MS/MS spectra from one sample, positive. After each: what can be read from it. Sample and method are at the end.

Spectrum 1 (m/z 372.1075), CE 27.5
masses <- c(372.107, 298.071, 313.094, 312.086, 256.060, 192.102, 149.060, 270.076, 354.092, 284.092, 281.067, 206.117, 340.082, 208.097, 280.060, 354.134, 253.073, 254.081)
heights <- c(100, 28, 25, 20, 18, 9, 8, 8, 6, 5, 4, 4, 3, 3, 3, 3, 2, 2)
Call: Ion formula C19H18NO7+; adduct and structure open.
Assigned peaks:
372.107 C19H18NO7+ (precursor)
340.082 C18H14NO6+
313.094 C17H15NO5+•
312.086 C17H14NO5+
298.071 C16H12NO5+
284.092 C16H14NO4+
281.067 C16H11NO4+•
280.060 C16H10NO4+
270.076 C15H12NO4+
256.060 C14H10NO4+
254.081 C15H12NO3+
208.097 C11H14NO3+
192.102 C11H14NO2+
149.060 C9H9O2+

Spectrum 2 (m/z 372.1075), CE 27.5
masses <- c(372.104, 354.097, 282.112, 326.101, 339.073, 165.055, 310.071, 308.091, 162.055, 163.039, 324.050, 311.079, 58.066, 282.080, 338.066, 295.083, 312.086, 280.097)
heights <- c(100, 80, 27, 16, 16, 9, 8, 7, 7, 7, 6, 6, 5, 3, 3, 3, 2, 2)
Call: Not annotated.

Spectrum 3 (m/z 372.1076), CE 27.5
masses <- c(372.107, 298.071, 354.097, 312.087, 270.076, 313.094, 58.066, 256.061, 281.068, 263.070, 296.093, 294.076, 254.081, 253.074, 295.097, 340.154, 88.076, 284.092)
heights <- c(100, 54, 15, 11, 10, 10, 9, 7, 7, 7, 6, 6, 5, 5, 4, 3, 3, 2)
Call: Ion C19H18NO7+, likely [M+H]+ of C19H17NO7; structure open.
Assigned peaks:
372.107 C19H18NO7+ (precursor)
354.097 C19H16NO6+
313.094 C17H15NO5+•
312.087 C17H14NO5+
298.071 C16H12NO5+
296.093 C17H14NO4+
295.097 C18H15O4+
294.076 C17H12NO4+
284.092 C16H14NO4+
281.068 C16H11NO4+•
270.076 C15H12NO4+
263.070 C17H11O3+
256.061 C14H10NO4+
254.081 C15H12NO3+
88.076 C4H10NO+
58.066 C3H8N+

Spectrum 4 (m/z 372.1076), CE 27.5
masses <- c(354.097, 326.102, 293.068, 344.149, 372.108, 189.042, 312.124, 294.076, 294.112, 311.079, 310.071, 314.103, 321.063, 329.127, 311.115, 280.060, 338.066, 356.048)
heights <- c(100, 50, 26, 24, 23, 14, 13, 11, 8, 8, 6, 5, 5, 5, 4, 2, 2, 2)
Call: Ion C19H18NO7+, likely [M+H]+ of C19H17NO7; structure open.
Assigned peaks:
372.108 C19H18NO7+ (precursor)
354.097 C19H16NO6+
326.102 C18H16NO5+
314.103 C17H16NO5+
310.071 C17H12NO5+
294.112 C18H16NO3+
294.076 C17H12NO4+
293.068 C17H11NO4+•
189.042 C10H7NO3+•

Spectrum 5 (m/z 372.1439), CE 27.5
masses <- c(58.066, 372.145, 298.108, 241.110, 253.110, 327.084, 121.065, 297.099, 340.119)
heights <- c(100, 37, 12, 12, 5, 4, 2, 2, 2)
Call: Unassigned.

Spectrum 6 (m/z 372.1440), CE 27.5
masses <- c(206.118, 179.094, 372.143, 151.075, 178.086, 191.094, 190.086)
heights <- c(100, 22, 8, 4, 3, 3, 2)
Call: Best ion formula, uncertain: C20H22NO6+.
Assigned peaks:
372.143 C20H22NO6+ (precursor)
206.118 C12H16NO2+
179.094 C10H13NO2+•
151.075 C9H11O2+

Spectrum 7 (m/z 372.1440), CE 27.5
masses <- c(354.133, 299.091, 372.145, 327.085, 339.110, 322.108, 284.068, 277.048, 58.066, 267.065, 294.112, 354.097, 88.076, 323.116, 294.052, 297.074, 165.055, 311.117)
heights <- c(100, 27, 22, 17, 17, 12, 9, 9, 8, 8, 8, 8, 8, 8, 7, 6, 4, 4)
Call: Ion formula C20H22NO6+; adduct and structure open.
Assigned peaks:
372.145 C20H22NO6+ (precursor)
354.133 C20H20NO5+
339.110 C19H17NO5+•
327.085 C18H15O6+
322.108 C19H16NO4+
299.091 C17H15O5+
294.112 C18H16NO3+
267.065 C16H11O4+
88.076 C4H10NO+
58.066 C3H8N+

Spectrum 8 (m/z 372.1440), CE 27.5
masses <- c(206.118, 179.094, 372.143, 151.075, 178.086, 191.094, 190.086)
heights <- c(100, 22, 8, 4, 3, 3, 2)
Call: Best ion formula, uncertain: C20H22NO6+.
Assigned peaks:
372.143 C20H22NO6+ (precursor)
206.118 C12H16NO2+
179.094 C10H13NO2+•
151.075 C9H11O2+

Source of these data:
Source given for the study: Coptis chinensis
Mass spectrometer: Q Exactive
Title: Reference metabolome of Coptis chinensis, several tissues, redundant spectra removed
